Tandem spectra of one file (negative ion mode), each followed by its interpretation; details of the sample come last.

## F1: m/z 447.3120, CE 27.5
59.014/32 (C2H3O2-); 78.959/77; 96.960/8; 96.970/10; 152.996/112; 385.311/10; 403.322/254 (C26H43O3- (CO2 lost)); 404.325/33; 429.301/12 (C27H41O4- (H2O lost)); 447.312/1000 (C27H43O5- precursor)
What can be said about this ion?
Composition C27H43O5-; not identified further.

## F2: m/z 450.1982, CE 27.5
59.014/90 (C2H3O2-); 61.988/1000
Best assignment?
Level 4: C19H32NO11-.

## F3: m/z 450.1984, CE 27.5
59.014/279 (C2H3O2-); 61.988/1000; 71.014/61 (C3H3O2-); 89.025/42 (C3H5O3-); 96.960/34; 101.024/55 (C4H5O3-); 113.025/32; 191.057/39
What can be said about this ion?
Level 4: C19H32NO11-.

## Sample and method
Study organism: Ilex latifolia
Acquired on: Q Exactive
Dataset: Reference metabolome of Ilex latifolia, several tissues, redundant spectra removed
